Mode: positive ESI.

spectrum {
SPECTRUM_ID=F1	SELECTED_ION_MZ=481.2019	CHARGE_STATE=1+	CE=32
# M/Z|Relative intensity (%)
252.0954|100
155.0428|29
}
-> Ion formula C18H30N6NaO8+; adduct and structure open. (p = 0.99). Eluted at 0.9 min.
Fragment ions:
  m/z 155.0428 C4H8N2NaO3+
  m/z 252.0954 C9H15N3NaO4+

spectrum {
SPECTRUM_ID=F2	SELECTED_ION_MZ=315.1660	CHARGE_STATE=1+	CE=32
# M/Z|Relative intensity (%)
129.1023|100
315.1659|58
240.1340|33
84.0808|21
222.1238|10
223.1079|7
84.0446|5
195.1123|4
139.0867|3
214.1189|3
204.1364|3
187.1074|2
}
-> Ion formula C13H23N4O5+; adduct and structure open. (p = 0.94). Eluted at 1.0 min.
Fragment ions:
  m/z 84.0446 C4H6NO+
  m/z 84.0808 C5H10N+
  m/z 129.1023 C6H13N2O+
  m/z 195.1123 C10H15N2O2+
  m/z 222.1238 C11H16N3O2+ loss of C2H7NO3
  m/z 223.1079 C11H15N2O3+ loss of C2H8N2O2
  m/z 240.1340 C11H18N3O3+ loss of C2H5NO2
  m/z 315.1659 C13H23N4O5+ precursor

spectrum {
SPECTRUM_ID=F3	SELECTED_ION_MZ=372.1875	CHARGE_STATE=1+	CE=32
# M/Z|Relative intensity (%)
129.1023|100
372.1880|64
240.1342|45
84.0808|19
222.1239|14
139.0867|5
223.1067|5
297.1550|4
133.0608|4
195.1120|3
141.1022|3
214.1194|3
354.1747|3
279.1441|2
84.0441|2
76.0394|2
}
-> C15H26N5O6+; most likely C15H25N5O6 as [M+H]+. No structure assigned. Likely class: Polypeptides. (p = 0.97). Eluted at 1.0 min.
Structure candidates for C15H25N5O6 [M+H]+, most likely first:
  NCCCCC(NC(=O)C1CCC(=O)N1)C(=O)NCC(=O)NCC(=O)O (in silico), p=0.20
  none of these, p=0.80
Fragment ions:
  m/z 84.0808 C5H10N+
  m/z 129.1023 C6H13N2O+
  m/z 133.0608 C4H9N2O3+
  m/z 139.0867 C7H11N2O+
  m/z 222.1239 C11H16N3O2+
  m/z 240.1342 C11H18N3O3+
  m/z 297.1550 C13H21N4O4+ loss of C2H5NO2
  m/z 372.1880 C15H26N5O6+ precursor

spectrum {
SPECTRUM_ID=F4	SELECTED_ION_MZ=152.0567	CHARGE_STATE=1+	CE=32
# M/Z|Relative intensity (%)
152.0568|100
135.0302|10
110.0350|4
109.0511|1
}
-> Ion formula C5H6N5O+; adduct and structure open. (p = 1.00). Eluted at 1.0 min.
Fragment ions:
  m/z 109.0511 C4H5N4+ loss of HNCO
  m/z 110.0350 C4H4N3O+ loss of CH2N2
  m/z 135.0302 C5H3N4O+ loss of NH3
  m/z 152.0568 C5H6N5O+ precursor

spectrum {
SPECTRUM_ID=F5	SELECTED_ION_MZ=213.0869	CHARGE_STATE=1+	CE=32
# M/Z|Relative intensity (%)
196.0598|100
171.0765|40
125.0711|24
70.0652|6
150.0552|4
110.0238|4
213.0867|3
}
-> Ion formula C9H13N2O4+; adduct and structure open. (p = 0.99). Eluted at 1.0 min.
Structure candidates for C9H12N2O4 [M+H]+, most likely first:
  2-amino-5-(2,5-dioxopyrrol-1-yl)pentanoic acid, NC(CCCN1C(=O)C=CC1=O)C(=O)O, p=0.30
  none of these, p=0.70
Fragment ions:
  m/z 70.0652 C4H8N+
  m/z 125.0711 C6H9N2O+ loss of C3H4O3
  m/z 171.0765 C7H11N2O3+ loss of C2H2O
  m/z 196.0598 C9H10NO4+ loss of NH3
  m/z 213.0867 C9H13N2O4+ precursor

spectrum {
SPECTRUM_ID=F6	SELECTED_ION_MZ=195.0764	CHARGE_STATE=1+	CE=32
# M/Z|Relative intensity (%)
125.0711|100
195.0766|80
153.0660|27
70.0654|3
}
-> Ion formula C9H11N2O3+; adduct and structure open. May be an in-source fragment. (p = 1.00). Eluted at 1.0 min.
Fragment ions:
  m/z 125.0711 C6H9N2O+ loss of C3H2O2
  m/z 153.0660 C7H9N2O2+ loss of C2H2O
  m/z 195.0766 C9H11N2O3+ precursor

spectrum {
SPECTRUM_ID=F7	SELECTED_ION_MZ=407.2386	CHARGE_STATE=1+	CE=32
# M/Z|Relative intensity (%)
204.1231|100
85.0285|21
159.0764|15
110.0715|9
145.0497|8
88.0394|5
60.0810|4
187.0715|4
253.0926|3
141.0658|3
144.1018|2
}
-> Ion formula C18H35N2O8+; adduct and structure open. (p = 0.97). Eluted at 1.0 min.
Fragment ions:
  m/z 60.0810 C3H10N+
  m/z 85.0285 C4H5O2+
  m/z 88.0394 C3H6NO2+
  m/z 145.0497 C6H9O4+
  m/z 159.0764 C6H11N2O3+
  m/z 204.1231 C9H18NO4+

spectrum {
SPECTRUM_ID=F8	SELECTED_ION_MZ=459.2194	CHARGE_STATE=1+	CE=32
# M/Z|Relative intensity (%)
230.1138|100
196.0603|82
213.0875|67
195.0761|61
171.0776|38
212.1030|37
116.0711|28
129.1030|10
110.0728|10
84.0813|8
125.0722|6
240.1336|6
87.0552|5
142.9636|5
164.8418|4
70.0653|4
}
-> Ion formula C18H31N6O8+; adduct and structure open. (p = 0.99). Eluted at 1.0 min.
Fragment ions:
  m/z 84.0813 C5H10N+
  m/z 87.0552 C3H7N2O+
  m/z 116.0711 C5H10NO2+
  m/z 129.1030 C6H13N2O+
  m/z 195.0761 C9H11N2O3+
  m/z 196.0603 C9H10NO4+
  m/z 212.1030 C9H14N3O3+
  m/z 213.0875 C9H13N2O4+
  m/z 230.1138 C9H16N3O4+
  m/z 240.1336 C11H18N3O3+

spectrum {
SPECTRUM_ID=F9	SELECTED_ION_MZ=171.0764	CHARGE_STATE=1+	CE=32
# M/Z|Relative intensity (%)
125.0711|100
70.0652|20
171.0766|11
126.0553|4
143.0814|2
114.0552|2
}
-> Ion formula C7H11N2O3+; adduct and structure open. (p = 1.00). Eluted at 1.0 min.
Fragment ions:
  m/z 70.0652 C4H8N+
  m/z 125.0711 C6H9N2O+ loss of CH2O2
  m/z 171.0766 C7H11N2O3+ precursor

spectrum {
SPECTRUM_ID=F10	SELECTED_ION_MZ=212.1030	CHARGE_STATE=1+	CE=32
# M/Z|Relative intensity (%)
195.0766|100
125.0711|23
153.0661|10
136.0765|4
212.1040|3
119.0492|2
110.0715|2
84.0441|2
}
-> Ion formula C9H14N3O3+; adduct and structure open. Likely class: Carboxylic acids and derivatives. (p = 1.00). Eluted at 1.0 min.
Fragment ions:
  m/z 125.0711 C6H9N2O+ loss of C3H5NO2
  m/z 136.0765 C8H10NO+ loss of CH4N2O2
  m/z 153.0661 C7H9N2O2+ loss of C2H5NO
  m/z 195.0766 C9H11N2O3+ loss of NH3
  m/z 212.1040 C9H14N3O3+ precursor

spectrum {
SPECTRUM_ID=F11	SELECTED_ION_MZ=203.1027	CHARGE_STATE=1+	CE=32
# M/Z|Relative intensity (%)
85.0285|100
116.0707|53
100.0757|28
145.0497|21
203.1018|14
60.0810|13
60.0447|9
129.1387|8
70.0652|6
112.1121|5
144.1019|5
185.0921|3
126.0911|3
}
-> Ion formula C8H15N2O4+; adduct and structure open. (p = 1.00). Eluted at 1.0 min.
Fragment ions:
  m/z 60.0447 C2H6NO+
  m/z 60.0810 C3H10N+
  m/z 70.0652 C4H8N+
  m/z 85.0285 C4H5O2+
  m/z 100.0757 C5H10NO+
  m/z 112.1121 C7H14N+ loss of CHNO4
  m/z 116.0707 C5H10NO2+ loss of C3H5NO2
  m/z 144.1019 C7H14NO2+ loss of CHNO2
  m/z 145.0497 C6H9O4+ loss of C2H6N2
  m/z 203.1018 C8H15N2O4+ precursor

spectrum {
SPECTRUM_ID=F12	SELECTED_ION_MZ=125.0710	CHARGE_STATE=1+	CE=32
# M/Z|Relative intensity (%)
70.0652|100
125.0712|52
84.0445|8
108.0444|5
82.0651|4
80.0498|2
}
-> Ion formula C6H9N2O+; adduct and structure open. May be an in-source fragment. (p = 0.99). Eluted at 1.0 min.
Fragment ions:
  m/z 70.0652 C4H8N+ loss of C2HNO
  m/z 84.0445 C4H6NO+ loss of C2H3N
  m/z 108.0444 C6H6NO+ loss of NH3
  m/z 125.0712 C6H9N2O+ precursor

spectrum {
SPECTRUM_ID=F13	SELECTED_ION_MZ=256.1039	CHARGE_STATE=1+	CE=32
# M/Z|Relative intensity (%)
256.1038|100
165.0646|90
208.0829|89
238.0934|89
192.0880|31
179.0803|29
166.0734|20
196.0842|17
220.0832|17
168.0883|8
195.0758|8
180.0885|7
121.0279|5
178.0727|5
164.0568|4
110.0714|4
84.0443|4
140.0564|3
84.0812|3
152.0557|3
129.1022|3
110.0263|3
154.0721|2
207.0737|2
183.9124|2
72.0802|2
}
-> C9H14N5O4+; most likely C9H13N5O4 as [M+H]+. No structure assigned. (p = 1.00). Eluted at 1.0 min.
Structure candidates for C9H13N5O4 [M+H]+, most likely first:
  7,8-Dihydroneopterin, N=c1nc(O)c2c([nH]1)NCC(C(O)C(O)CO)=N2, p=0.20
  Nc1nc2c(c(=O)[nH]1)NCC(C(O)C(O)CO)=N2, p=0.06
  none of these, p=0.74
Fragment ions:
  m/z 110.0714 C5H8N3+
  m/z 164.0568 C6H6N5O+ loss of C3H8O3
  m/z 165.0646 C6H7N5O+•
  m/z 166.0734 C6H8N5O+ loss of C3H6O3
  m/z 168.0883 C6H10N5O+ loss of C3H4O3
  m/z 178.0727 C7H8N5O+ loss of C2H6O3
  m/z 179.0803 C7H9N5O+•
  m/z 180.0885 C7H10N5O+ loss of C2H4O3
  m/z 192.0880 C8H10N5O+ loss of CH2O2 + H2O
  m/z 208.0829 C8H10N5O2+ loss of CH4O2
  m/z 220.0832 C9H10N5O2+ loss of 2 H2O
  m/z 238.0934 C9H12N5O3+ loss of H2O
  m/z 256.1038 C9H14N5O4+ precursor

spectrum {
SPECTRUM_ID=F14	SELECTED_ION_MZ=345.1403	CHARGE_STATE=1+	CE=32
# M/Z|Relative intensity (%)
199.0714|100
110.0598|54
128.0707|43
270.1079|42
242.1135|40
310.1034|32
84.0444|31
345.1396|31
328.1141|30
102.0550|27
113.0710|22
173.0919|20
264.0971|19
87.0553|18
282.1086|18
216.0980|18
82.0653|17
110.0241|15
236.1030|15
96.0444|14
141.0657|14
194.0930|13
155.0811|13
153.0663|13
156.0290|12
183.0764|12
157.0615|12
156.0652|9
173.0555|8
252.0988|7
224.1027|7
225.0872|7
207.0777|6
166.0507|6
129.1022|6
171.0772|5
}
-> Ion formula C13H21N4O7+; adduct and structure open. (p = 0.93). Eluted at 1.0 min.
Fragment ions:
  m/z 82.0653 C5H8N+
  m/z 84.0444 C4H6NO+
  m/z 87.0553 C3H7N2O+
  m/z 96.0444 C5H6NO+
  m/z 102.0550 C4H8NO2+
  m/z 110.0241 C5H4NO2+
  m/z 110.0598 C6H8NO+
  m/z 113.0710 C5H9N2O+
  m/z 128.0707 C6H10NO2+
  m/z 129.1022 C6H13N2O+
  m/z 141.0657 C6H9N2O2+
  m/z 153.0663 C7H9N2O2+
  m/z 155.0811 C7H11N2O2+
  m/z 156.0290 C6H6NO4+
  m/z 156.0652 C7H10NO3+
  m/z 157.0615 C6H9N2O3+
  m/z 166.0507 C8H8NO3+
  m/z 171.0772 C7H11N2O3+
  m/z 173.0555 C6H9N2O4+
  m/z 173.0919 C7H13N2O3+
  m/z 183.0764 C8H11N2O3+
  m/z 194.0930 C9H12N3O2+
  m/z 199.0714 C8H11N2O4+
  m/z 216.0980 C8H14N3O4+
  m/z 224.1027 C10H14N3O3+
  m/z 225.0872 C10H13N2O4+
  m/z 236.1030 C11H14N3O3+
  m/z 242.1135 C10H16N3O4+
  m/z 252.0988 C11H14N3O4+ loss of C2H7NO3
  m/z 264.0971 C12H14N3O4+ loss of CH7NO3
  m/z 270.1079 C11H16N3O5+ loss of C2H5NO2
  m/z 282.1086 C12H16N3O5+ loss of CH5NO2
  m/z 310.1034 C13H16N3O6+ loss of H2O + NH3
  m/z 328.1141 C13H18N3O7+ loss of NH3
  m/z 345.1396 C13H21N4O7+ precursor

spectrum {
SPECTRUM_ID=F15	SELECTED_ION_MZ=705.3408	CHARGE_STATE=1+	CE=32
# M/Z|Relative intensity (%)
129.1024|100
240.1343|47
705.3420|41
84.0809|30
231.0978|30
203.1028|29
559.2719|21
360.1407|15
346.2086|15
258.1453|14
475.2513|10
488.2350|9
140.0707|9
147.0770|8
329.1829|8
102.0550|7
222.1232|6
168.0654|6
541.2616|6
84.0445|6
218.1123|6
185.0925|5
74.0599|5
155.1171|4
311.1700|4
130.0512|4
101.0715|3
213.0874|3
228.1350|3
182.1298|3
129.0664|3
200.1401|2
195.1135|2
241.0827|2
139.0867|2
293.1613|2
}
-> C28H49N8O13+; most likely C28H48N8O13 as [M+H]+. No structure assigned. (p = 0.99). Eluted at 1.0 min.
Fragment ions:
  m/z 74.0599 C3H8NO+
  m/z 84.0445 C4H6NO+
  m/z 84.0809 C5H10N+
  m/z 102.0550 C4H8NO2+
  m/z 129.1024 C6H13N2O+
  m/z 140.0707 C7H10NO2+
  m/z 147.0770 C5H11N2O3+
  m/z 155.1171 C8H15N2O+
  m/z 168.0654 C8H10NO3+
  m/z 185.0925 C8H13N2O3+
  m/z 203.1028 C8H15N2O4+
  m/z 222.1232 C11H16N3O2+
  m/z 231.0978 C9H15N2O5+
  m/z 240.1343 C11H18N3O3+
  m/z 258.1453 C11H20N3O4+
  m/z 311.1700 C13H27O8+
  m/z 346.2086 C14H28N5O5+
  m/z 559.2719 C23H39N6O10+
  m/z 705.3420 C28H49N8O13+ precursor

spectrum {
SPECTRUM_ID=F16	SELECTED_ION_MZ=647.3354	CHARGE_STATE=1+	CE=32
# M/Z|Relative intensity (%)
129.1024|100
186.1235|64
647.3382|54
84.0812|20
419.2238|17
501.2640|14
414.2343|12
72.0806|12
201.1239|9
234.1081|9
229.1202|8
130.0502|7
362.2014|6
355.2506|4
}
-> C26H47N8O11+; most likely C26H46N8O11 as [M+H]+. No structure assigned. Likely class: Carboxylic acids and derivatives. (p = 0.99). Eluted at 1.0 min.
Fragment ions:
  m/z 72.0806 C4H10N+
  m/z 84.0812 C5H10N+
  m/z 129.1024 C6H13N2O+
  m/z 130.0502 C5H8NO3+
  m/z 186.1235 C8H16N3O2+
  m/z 201.1239 C9H17N2O3+
  m/z 229.1202 C11H13N6+
  m/z 234.1081 C8H16N3O5+
  m/z 501.2640 C16H37N8O10+
  m/z 647.3382 C26H47N8O11+ precursor

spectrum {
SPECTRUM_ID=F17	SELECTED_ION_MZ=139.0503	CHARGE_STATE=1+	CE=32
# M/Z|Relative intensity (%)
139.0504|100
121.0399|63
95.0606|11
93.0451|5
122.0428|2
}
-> Neutral formula C6H6N2O2 ([M+H]+); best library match Urocanic acid, SMILES O=C(O)C=Cc1cnc[nH]1. Eluted at 1.0 min.
Fragment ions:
  m/z 93.0451 C5H5N2+ loss of CH2O2
  m/z 95.0606 C5H7N2+ loss of CO2
  m/z 121.0399 C6H5N2O+ loss of H2O
  m/z 139.0504 C6H7N2O2+ precursor

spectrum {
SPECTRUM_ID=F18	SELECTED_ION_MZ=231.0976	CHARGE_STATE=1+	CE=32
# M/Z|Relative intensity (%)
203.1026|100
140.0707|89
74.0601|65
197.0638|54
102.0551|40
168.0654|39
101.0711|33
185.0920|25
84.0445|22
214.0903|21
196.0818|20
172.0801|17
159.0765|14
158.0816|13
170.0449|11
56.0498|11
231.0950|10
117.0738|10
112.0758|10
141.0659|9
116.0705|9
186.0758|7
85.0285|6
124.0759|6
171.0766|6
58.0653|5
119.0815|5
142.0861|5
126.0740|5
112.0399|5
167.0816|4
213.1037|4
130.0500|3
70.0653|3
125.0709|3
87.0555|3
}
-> Ion formula C9H15N2O5+; adduct and structure open. (p = 1.00). Eluted at 1.0 min.
Fragment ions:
  m/z 56.0498 C3H6N+
  m/z 58.0653 C3H8N+
  m/z 74.0601 C3H8NO+
  m/z 84.0445 C4H6NO+
  m/z 85.0285 C4H5O2+
  m/z 101.0711 C4H9N2O+
  m/z 102.0551 C4H8NO2+
  m/z 112.0399 C5H6NO2+
  m/z 112.0758 C6H10NO+
  m/z 116.0705 C5H10NO2+
  m/z 119.0815 C4H11N2O2+
  m/z 124.0759 C7H10NO+
  m/z 140.0707 C7H10NO2+ loss of C2H5NO3
  m/z 141.0659 C6H9N2O2+ loss of C3H6O3
  m/z 142.0861 C7H12NO2+ loss of C2H3NO3
  m/z 158.0816 C7H12NO3+ loss of C2H3NO2
  m/z 159.0765 C6H11N2O3+ loss of C3H4O2
  m/z 168.0654 C8H10NO3+ loss of CH5NO2
  m/z 170.0449 C7H8NO4+ loss of C2H7NO
  m/z 171.0766 C7H11N2O3+ loss of C2H4O2
  m/z 185.0920 C8H13N2O3+ loss of CH2O2
  m/z 186.0758 C8H12NO4+ loss of CH3NO
  m/z 203.1026 C8H15N2O4+ loss of CO
  m/z 231.0950 C9H15N2O5+ precursor

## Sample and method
Instrument: Thermo Q Exactive HF-X Orbitrap
This injection: run type: pooled QC; chromatography: Reversed phase; Acquity UPLC HSS T3 C18 (100 x 2.1mm, 1.8um); material: Seminal plasma
Data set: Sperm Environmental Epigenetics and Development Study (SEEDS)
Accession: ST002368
